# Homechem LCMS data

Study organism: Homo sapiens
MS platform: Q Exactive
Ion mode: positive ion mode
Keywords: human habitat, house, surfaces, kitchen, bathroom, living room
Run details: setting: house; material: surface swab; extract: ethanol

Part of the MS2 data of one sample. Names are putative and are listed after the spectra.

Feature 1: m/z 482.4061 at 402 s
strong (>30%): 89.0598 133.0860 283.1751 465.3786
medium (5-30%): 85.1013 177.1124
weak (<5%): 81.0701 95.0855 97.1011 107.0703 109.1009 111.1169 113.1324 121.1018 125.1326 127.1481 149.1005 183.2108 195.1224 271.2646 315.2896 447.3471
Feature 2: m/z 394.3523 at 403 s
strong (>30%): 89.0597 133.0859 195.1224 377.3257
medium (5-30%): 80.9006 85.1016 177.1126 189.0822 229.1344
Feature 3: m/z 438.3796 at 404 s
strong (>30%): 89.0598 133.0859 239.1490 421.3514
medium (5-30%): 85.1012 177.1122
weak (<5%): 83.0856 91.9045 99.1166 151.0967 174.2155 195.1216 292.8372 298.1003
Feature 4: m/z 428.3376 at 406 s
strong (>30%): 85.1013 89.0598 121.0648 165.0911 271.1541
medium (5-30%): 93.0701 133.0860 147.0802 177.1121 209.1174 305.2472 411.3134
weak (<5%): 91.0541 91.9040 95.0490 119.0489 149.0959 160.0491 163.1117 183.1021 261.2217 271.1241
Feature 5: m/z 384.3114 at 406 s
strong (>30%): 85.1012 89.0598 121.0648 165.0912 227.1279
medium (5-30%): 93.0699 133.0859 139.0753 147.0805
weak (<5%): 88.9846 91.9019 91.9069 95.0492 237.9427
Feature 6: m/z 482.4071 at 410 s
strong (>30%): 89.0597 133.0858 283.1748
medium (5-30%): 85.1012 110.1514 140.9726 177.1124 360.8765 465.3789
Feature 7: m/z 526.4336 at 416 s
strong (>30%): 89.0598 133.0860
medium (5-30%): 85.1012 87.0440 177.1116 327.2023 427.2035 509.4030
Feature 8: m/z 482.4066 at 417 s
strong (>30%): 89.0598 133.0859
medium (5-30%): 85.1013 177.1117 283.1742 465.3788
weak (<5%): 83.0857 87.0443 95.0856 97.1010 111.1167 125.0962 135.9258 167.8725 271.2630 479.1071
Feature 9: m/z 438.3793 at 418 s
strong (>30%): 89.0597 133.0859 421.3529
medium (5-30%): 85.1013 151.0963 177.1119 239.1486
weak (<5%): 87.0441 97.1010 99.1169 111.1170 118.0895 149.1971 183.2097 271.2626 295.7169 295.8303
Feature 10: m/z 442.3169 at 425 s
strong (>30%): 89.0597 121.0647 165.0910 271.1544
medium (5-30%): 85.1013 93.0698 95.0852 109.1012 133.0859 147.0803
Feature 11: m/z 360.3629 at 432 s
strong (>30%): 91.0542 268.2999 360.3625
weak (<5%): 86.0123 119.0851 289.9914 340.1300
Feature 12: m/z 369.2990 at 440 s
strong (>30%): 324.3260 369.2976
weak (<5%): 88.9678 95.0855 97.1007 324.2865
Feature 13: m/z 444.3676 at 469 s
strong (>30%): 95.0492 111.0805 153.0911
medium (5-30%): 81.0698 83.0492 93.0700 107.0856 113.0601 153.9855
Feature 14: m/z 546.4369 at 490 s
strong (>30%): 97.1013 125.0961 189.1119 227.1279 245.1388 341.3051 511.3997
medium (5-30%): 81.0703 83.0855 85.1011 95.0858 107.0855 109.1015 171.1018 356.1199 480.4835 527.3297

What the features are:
1 (482.4061): C25H56NO7+; most likely C25H52O7 as [M+NH4]+. No structure assigned. Likely class: Organooxygen compounds.
Assigned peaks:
465.3786: C25H53O7+ loss of NH3
283.1751: C12H27O7+
107.0703: C4H11O3+
95.0855: C7H11+
85.1013: C6H13+
Structure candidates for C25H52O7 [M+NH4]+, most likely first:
CCCCCCCCCCCCCOCCOCCOCCOCCOCCOCCO (30%)
CC(C)CCCCCCCCCCOCCOCCOCCOCCOCCOCCO (9%)
something else (61%)
2 (394.3523): C21H48NO5+; most likely C21H44O5 as [M+NH4]+. No structure assigned. Likely class: Organooxygen compounds.
Assigned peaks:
377.3257: C21H45O5+ loss of NH3
195.1224: C8H19O5+
85.1016: C6H13+
Structure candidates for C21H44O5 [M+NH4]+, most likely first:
2-[2-[2-(2-tridecoxyethoxy)ethoxy]ethoxy]ethanol, CCCCCCCCCCCCCOCCOCCOCCOCCO (13%)
2-[2-[2-(2-tridecan-7-yloxyethoxy)ethoxy]ethoxy]ethanol, CCCCCCC(CCCCCC)OCCOCCOCCOCCO (6%)
CCCCCCCCCCCC(C)OCCOCCOCCOCCO (in silico) (4%)
something else (77%)
3 (438.3796): C23H52NO6+; most likely C23H48O6 as [M+NH4]+. No structure assigned. Likely class: Organooxygen compounds.
Assigned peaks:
421.3514: C23H49O6+ loss of NH3
239.1490: C10H23O6+
151.0967: C6H15O4+
85.1012: C6H13+
Structure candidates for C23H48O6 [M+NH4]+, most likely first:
2-[2-[2-[2-(2-tridecoxyethoxy)ethoxy]ethoxy]ethoxy]ethanol, CCCCCCCCCCCCCOCCOCCOCCOCCOCCO (30%)
something else (70%)
4 (428.3376): The ion is C24H46NO5+. Estimated probability 1.00.
Assigned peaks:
271.1541: C14H23O5+
209.1174: C12H17O3+
165.0911: C10H13O2+
147.0802: C10H11O+
121.0648: C8H9O+
93.0701: C7H9+
85.1013: C6H13+
5 (384.3114): C22H42NO4+; most likely C22H38O4 as [M+NH4]+. No structure assigned.
Assigned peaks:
227.1279: C12H19O4+
165.0912: C10H13O2+
147.0805: C10H11O+
139.0753: C8H11O2+
121.0648: C8H9O+
95.0492: C6H7O+
93.0699: C7H9+
85.1012: C6H13+
Structure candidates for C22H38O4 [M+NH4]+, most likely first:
2-[2-(2-decoxyethoxy)ethoxy]ethoxybenzene, CCCCCCCCCCOCCOCCOCCOc1ccccc1 (12%)
something else (88%)
6 (482.4071): C25H56NO7+; most likely C25H52O7 as [M+NH4]+. No structure assigned. Likely class: Organooxygen compounds.
Assigned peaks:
465.3789: C25H53O7+ loss of NH3
283.1748: C12H27O7+
85.1012: C6H13+
Structure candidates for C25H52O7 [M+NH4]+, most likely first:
CCCCCCCCCCCCCOCCOCCOCCOCCOCCOCCO (28%)
CCCCCCCCCCCC(C)OCCOCCOCCOCCOCCOCCO (in silico) (6%)
something else (66%)
7 (526.4336): C27H60NO8+; most likely C27H56O8 as [M+NH4]+. No structure assigned. Likely class: Organooxygen compounds. Estimated probability 0.96.
Assigned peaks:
509.4030: C27H57O8+ loss of NH3
327.2023: C14H31O8+
87.0440: C4H7O2+
85.1012: C6H13+
Structure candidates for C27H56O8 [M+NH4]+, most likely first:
CCCCCCCCCCCCCOCCOCCOCCOCCOCCOCCOCCO (19%)
CCCCCCCCCCCC(C)OCCOCCOCCOCCOCCOCCOCCO (in silico) (10%)
something else (71%)
8 (482.4066): C25H56NO7+; most likely C25H52O7 as [M+NH4]+. No structure assigned. Likely class: Organooxygen compounds.
Assigned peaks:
465.3788: C25H53O7+ loss of NH3
283.1742: C12H27O7+
85.1013: C6H13+
Structure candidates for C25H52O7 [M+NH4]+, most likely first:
CCCCCCCCCCCCCOCCOCCOCCOCCOCCOCCO (30%)
CC(C)CCCCCCCCCCOCCOCCOCCOCCOCCOCCO (9%)
something else (61%)
9 (438.3793): C23H52NO6+; most likely C23H48O6 as [M+NH4]+. No structure assigned. Estimated probability 0.98.
Assigned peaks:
421.3529: C23H49O6+ loss of NH3
239.1486: C10H23O6+
151.0963: C6H15O4+
111.1170: C8H15+
97.1010: C7H13+
85.1013: C6H13+
Structure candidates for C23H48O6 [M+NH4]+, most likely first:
2-[2-[2-[2-(2-tridecoxyethoxy)ethoxy]ethoxy]ethoxy]ethanol, CCCCCCCCCCCCCOCCOCCOCCOCCOCCO (30%)
something else (70%)
10 (442.3169): The ion is C24H44NO6+.
Assigned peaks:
271.1544: C14H23O5+
165.0910: C10H13O2+
147.0803: C10H11O+
121.0647: C8H9O+
109.1012: C8H13+
95.0852: C7H11+
93.0698: C7H9+
85.1013: C6H13+
11 (360.3629): [M]+ of C25H46N: Cetalkonium, CCCCCCCCCCCCCCCC[N+](C)(C)Cc1ccccc1, or an isomer much like it. Likely class: Benzene and substituted derivatives. Estimated probability 0.97.
Assigned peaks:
360.3625: C25H46N+ precursor
268.2999: C18H38N+ loss of C7H8
119.0851: C9H11+
91.0542: C7H7+
Structure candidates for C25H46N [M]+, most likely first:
Cetalkonium, CCCCCCCCCCCCCCCC[N+](C)(C)Cc1ccccc1 (97%)
something else (3%)
12 (369.2990): Unknown.
13 (444.3676): Formula only (level 4): ion C25H50NO5+; adduct uncertain.
Assigned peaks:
153.0911: C9H13O2+
113.0601: C6H9O2+
111.0805: C7H11O+
107.0856: C8H11+
95.0492: C6H7O+
93.0700: C7H9+
83.0492: C5H7O+
81.0698: C6H9+
14 (546.4369): The ion is C30H60NO7+. Likely class: Glycerolipids.
Assigned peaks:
511.3997: C30H55O6+ loss of H2O + NH3
341.3051: C21H41O3+
245.1388: C12H21O5+
227.1279: C12H19O4+
189.1119: C9H17O4+
171.1018: C9H15O3+
125.0961: C8H13O+
109.1015: C8H13+
107.0855: C8H11+
97.1013: C7H13+
95.0858: C7H11+
85.1011: C6H13+
83.0855: C6H11+
81.0703: C6H9+
